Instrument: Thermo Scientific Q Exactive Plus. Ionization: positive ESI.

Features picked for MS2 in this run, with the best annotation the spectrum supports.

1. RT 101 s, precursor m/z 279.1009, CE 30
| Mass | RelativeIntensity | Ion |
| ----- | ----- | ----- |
| 57.0704 | 8 | C4H9+ |
| 59.0498 | 2 |  |
| 61.0112 | 16 | C2H5S+ |
| 67.9153 | 3 |  |
| 67.9192 | 6 |  |
| 68.0500 | 7 | C4H6N+ |
| 87.0440 | 3 |  |
| 104.0527 | 3 |  |
| 114.0550 | 55 | C5H8NO2+ |
| 144.1017 | 4 |  |
| 149.0234 | 48 | C8H5O3+ |
| 156.0658 | 3 |  |
| 157.0611 | 3 |  |
| 159.0765 | 3 |  |
| 162.0583 | 100 | C6H12NO2S+ |
| 163.0621 | 3 |  |
| 167.0345 | 2 |  |
| 231.0978 | 6 | C9H15N2O5+ |
| 233.0964 | 2 |  |
| 279.1007 | 19 | C10H19N2O5S+ precursor |
Assignment: C10H19N2O5S+; most likely C10H18N2O5S as [M+H]+. No structure assigned. Class: Carboxylic acids and derivatives. Estimated probability 0.98.

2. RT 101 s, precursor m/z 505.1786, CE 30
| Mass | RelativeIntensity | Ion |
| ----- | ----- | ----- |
| 137.0458 | 100 | C5H5N4O+ |
| 253.0934 | 3 |  |
Assignment: Composition C20H25N8O8+; not identified further. Class: Purine nucleosides. Estimated probability 0.98.
Possible structures for C10H12N4O4 [2M+H]+ (probability): Deoxyinosine, O=c1[nH]cnc2c1ncn2C1CC(O)C(CO)O1, p=0.30 | not listed, p=0.70

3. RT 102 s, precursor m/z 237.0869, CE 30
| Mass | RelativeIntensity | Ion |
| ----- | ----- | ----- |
| 74.0241 | 4 |  |
| 146.0601 | 100 | C9H8NO+ |
| 147.0635 | 4 |  |
| 237.0869 | 4 | C11H13N2O4+ precursor |
Assignment: Composition C11H13N2O4+; not identified further. Estimated probability 0.99.
Possible structures for C11H12N2O4 [M+H]+ (probability): 3-(3-hydroxy-2-oxo-2,3-dihydro-1H-indol-3-yl)-alanine, NC(CC1(O)C(=O)Nc2ccccc21)C(=O)O, p=0.34 | O=C(O)C(Cc1c[nH]c2ccc(O)cc12)NO, p=0.06 | Formylkynurenine, NC(CC(=O)c1ccccc1NC=O)C(=O)O, p=0.04 | not listed, p=0.56

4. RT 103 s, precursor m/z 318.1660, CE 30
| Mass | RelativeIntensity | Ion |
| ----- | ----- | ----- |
| 70.0655 | 3 |  |
| 81.0338 | 7 | C5H5O+ |
| 84.0447 | 6 | C4H6NO+ |
| 84.0811 | 3 |  |
| 86.0966 | 4 |  |
| 88.0395 | 9 | C3H6NO2+ |
| 98.0965 | 10 | C6H12N+ |
| 101.0711 | 4 |  |
| 130.0500 | 26 | C5H8NO3+ |
| 144.1021 | 100 | C7H14NO2+ |
| 147.0765 | 48 | C5H11N2O3+ |
| 158.1177 | 3 |  |
| 189.1241 | 3 |  |
| 300.1576 | 2 |  |
| 301.1407 | 3 |  |
| 318.1665 | 32 | C13H24N3O6+ precursor |
Assignment: C13H24N3O6+; most likely C13H23N3O6 as [M+H]+. No structure assigned. Class: Carboxylic acids and derivatives. Estimated probability 0.99.
Possible structures for C13H23N3O6 [M+H]+ (probability): CC(C)CC(NCC(=O)O)C(=O)NC(CCC(N)=O)C(=O)O (in silico), p=0.11 | not listed, p=0.89

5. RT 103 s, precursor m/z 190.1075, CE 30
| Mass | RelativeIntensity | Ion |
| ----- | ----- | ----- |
| 86.0965 | 5 | C5H12N+ |
| 87.0436 | 2 |  |
| 87.0998 | 5 |  |
| 88.0393 | 18 | C3H6NO2+ |
| 98.0962 | 10 | C6H12N+ |
| 133.1051 | 3 |  |
| 139.9824 | 2 |  |
| 144.1018 | 100 | C7H14NO2+ |
| 145.1053 | 4 |  |
| 167.9772 | 3 |  |
| 190.1075 | 3 | C8H16NO4+ precursor |
Assignment: Composition C8H16NO4+; not identified further. Class: Carboxylic acids and derivatives. Estimated probability 1.00.

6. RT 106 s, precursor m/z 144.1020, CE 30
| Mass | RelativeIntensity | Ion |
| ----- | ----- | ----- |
| 56.0502 | 26 | C3H6N+ |
| 71.0499 | 14 | C4H7O+ |
| 72.0449 | 10 | C3H6NO+ |
| 86.0966 | 100 | C5H12N+ |
| 98.0602 | 31 | C5H8NO+ |
| 98.0964 | 19 | C6H12N+ |
| 99.0443 | 39 | C5H7O2+ |
| 102.0549 | 15 | C4H8NO2+ |
| 111.0192 | 10 |  |
| 116.9723 | 19 |  |
| 127.0392 | 14 |  |
| 128.1073 | 50 |  |
| 144.1022 | 13 | C7H14NO2+ precursor |
Assignment: Composition C7H14NO2+; not identified further. Estimated probability 1.00.

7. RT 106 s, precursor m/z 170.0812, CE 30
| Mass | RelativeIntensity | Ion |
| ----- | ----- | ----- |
| 55.0549 | 17 | C4H7+ |
| 55.9490 | 5 |  |
| 60.0450 | 7 | C2H6NO+ |
| 69.0705 | 25 | C5H9+ |
| 72.0450 | 72 | C3H6NO+ |
| 82.0655 | 15 | C5H8N+ |
| 83.0494 | 33 | C5H7O+ |
| 83.0857 | 30 | C6H11+ |
| 84.0447 | 23 | C4H6NO+ |
| 84.0812 | 10 | C5H10N+ |
| 86.0602 | 13 | C4H8NO+ |
| 89.0711 | 85 |  |
| 98.0603 | 10 | C5H8NO+ |
| 110.0601 | 16 | C6H8NO+ |
| 111.0442 | 78 | C6H7O2+ |
| 114.0551 | 19 | C5H8NO2+ |
| 124.0757 | 8 | C7H10NO+ |
| 127.1224 | 11 |  |
| 128.0706 | 100 | C6H10NO2+ |
| 142.0501 | 25 | C6H8NO3+ |
| 152.0713 | 11 | C8H10NO2+ |
| 170.0815 | 21 | C8H12NO3+ precursor |
Assignment: Composition C8H12NO3+; not identified further. Estimated probability 0.98.

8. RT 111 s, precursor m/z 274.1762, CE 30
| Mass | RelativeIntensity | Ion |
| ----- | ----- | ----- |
| 70.0657 | 6 | C4H8N+ |
| 72.0449 | 9 | C3H6NO+ |
| 72.0812 | 7 | C4H10N+ |
| 84.0448 | 9 | C4H6NO+ |
| 84.0810 | 10 | C5H10N+ |
| 86.0966 | 26 | C5H12N+ |
| 96.0443 | 4 | C5H6NO+ |
| 112.0758 | 6 | C6H10NO+ |
| 116.0708 | 6 | C5H10NO2+ |
| 128.1069 | 44 | C7H14NO+ |
| 142.1228 | 5 | C8H16NO+ |
| 143.0450 | 6 | C5H7N2O3+ |
| 143.1052 | 3 |  |
| 145.1336 | 100 | C7H17N2O+ |
| 152.1072 | 10 | C9H14NO+ |
| 169.1335 | 13 | C9H17N2O+ |
| 170.9831 | 3 |  |
| 211.1442 | 35 | C11H19N2O2+ |
| 257.1491 | 13 | C12H21N2O4+ |
| 274.1759 | 38 | C12H24N3O4+ precursor |
Assignment: C12H24N3O4+; most likely C12H23N3O4 as [M+H]+. No structure assigned. Class: Carboxylic acids and derivatives. Estimated probability 0.99.
Possible structures for C12H23N3O4 [M+H]+ (probability): CC(=O)NCCCCCNC(=O)CCC(N)C(=O)O (in silico), p=0.17 | not listed, p=0.83

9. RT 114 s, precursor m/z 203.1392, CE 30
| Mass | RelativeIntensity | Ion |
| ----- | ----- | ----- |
| 84.0446 | 3 |  |
| 84.0808 | 2 |  |
| 86.0966 | 100 | C5H12N+ |
| 87.0997 | 3 |  |
| 130.0497 | 3 |  |
| 132.1019 | 7 | C6H14NO2+ |
| 158.1175 | 4 |  |
| 203.1423 | 8 |  |
Assignment: C9H19N2O3+; most likely C9H18N2O3 as [M+H]+. No structure assigned. Class: Carboxylic acids and derivatives. Estimated probability 0.97.
Possible structures for C9H18N2O3 [M+H]+ (probability): Ala-Ile, CCC(C)C(NC(=O)C(C)N)C(=O)O, p=0.24 | Ala-Leu, CC(C)CC(NC(=O)C(C)N)C(=O)O, p=0.04 | not listed, p=0.72

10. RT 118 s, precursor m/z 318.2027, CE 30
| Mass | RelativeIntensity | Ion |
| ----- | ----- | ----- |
| 69.0701 | 2 |  |
| 69.9980 | 3 |  |
| 70.0656 | 4 | C4H8N+ |
| 81.0337 | 2 |  |
| 84.0810 | 86 | C5H10N+ |
| 86.0965 | 6 | C5H12N+ |
| 88.0394 | 3 |  |
| 96.0804 | 4 |  |
| 114.0907 | 2 |  |
| 130.0495 | 2 |  |
| 141.1022 | 3 |  |
| 142.0862 | 100 | C7H12NO2+ |
| 144.1021 | 4 | C7H14NO2+ |
| 144.1382 | 8 | C8H18NO+ |
| 159.1124 | 9 | C7H15N2O2+ |
| 187.1078 | 17 | C8H15N2O3+ |
| 188.0918 | 3 |  |
| 201.1237 | 4 |  |
| 205.1184 | 14 | C8H17N2O4+ |
| 243.1712 | 3 |  |
| 255.1320 | 3 |  |
| 272.1596 | 4 |  |
| 300.1538 | 4 |  |
| 301.1756 | 12 | C14H25N2O5+ |
| 318.2019 | 75 | C14H28N3O5+ precursor |
Assignment: C14H28N3O5+; most likely C14H27N3O5 as [M+H]+. No structure assigned. Class: Carboxylic acids and derivatives. Estimated probability 0.99.

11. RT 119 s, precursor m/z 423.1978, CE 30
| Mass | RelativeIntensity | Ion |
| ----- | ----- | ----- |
| 84.0450 | 5 | C4H6NO+ |
| 85.0287 | 7 | C4H5O2+ |
| 86.0966 | 37 | C5H12N+ |
| 96.0441 | 12 | C5H6NO+ |
| 97.0282 | 7 | C5H5O2+ |
| 128.1068 | 6 | C7H14NO+ |
| 138.0533 | 5 |  |
| 148.0609 | 7 | C5H10NO4+ |
| 164.1073 | 36 | C10H14NO+ |
| 194.1171 | 8 | C11H16NO2+ |
| 196.1325 | 6 | C11H18NO2+ |
| 212.1285 | 18 | C11H18NO3+ |
| 226.0708 | 13 | C10H12NO5+ |
| 227.0885 | 5 |  |
| 230.1389 | 22 | C11H20NO4+ |
| 261.1451 | 11 | C11H21N2O5+ |
| 321.1445 | 5 | C16H21N2O5+ |
| 339.1555 | 100 | C16H23N2O6+ |
| 340.1566 | 7 |  |
| 369.1652 | 20 | C17H25N2O7+ |
| 387.1765 | 61 | C17H27N2O8+ |
| 405.1849 | 21 |  |
| 423.1975 | 31 | C17H31N2O10+ precursor |
Assignment: C17H31N2O10+; most likely C17H30N2O10 as [M+H]+. No structure assigned. Class: Carboxylic acids and derivatives. Estimated probability 0.99.
Possible structures for C17H30N2O10 [M+H]+ (probability): CC(C)CC(NCC(=O)C(O)C(O)C(O)CO)C(=O)NC(CCC(=O)O)C(=O)O (in silico), p=0.14 | N-Fructosyl isoleucylglutamate, CCC(C)C(NCC1(O)OCC(O)C(O)C1O)C(=O)NC(CCC(=O)O)C(=O)O, p=0.05 | CCC(C)C(NCC(=O)C(O)C(O)C(O)CO)C(=O)NC(CCC(=O)O)C(=O)O (in silico), p=0.03 | not listed, p=0.78

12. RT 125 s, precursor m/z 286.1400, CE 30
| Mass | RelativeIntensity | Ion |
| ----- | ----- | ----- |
| 70.0657 | 49 | C4H8N+ |
| 84.0807 | 5 | C5H10N+ |
| 85.0289 | 4 |  |
| 112.0757 | 100 | C6H10NO+ |
| 140.0705 | 77 | C7H10NO2+ |
| 144.1023 | 5 | C7H14NO2+ |
| 153.0411 | 6 |  |
| 157.0968 | 5 | C7H13N2O2+ |
| 286.1398 | 9 | C12H20N3O5+ precursor |
Assignment: C12H20N3O5+; most likely C12H19N3O5 as [M+H]+. No structure assigned. Class: Carboxylic acids and derivatives. Estimated probability 1.00.
Possible structures for C12H19N3O5 [M+H]+ (probability): CC(=O)N1CCCC1C(=O)NC(CCC(N)=O)C(=O)O (in silico), p=0.15 | not listed, p=0.85
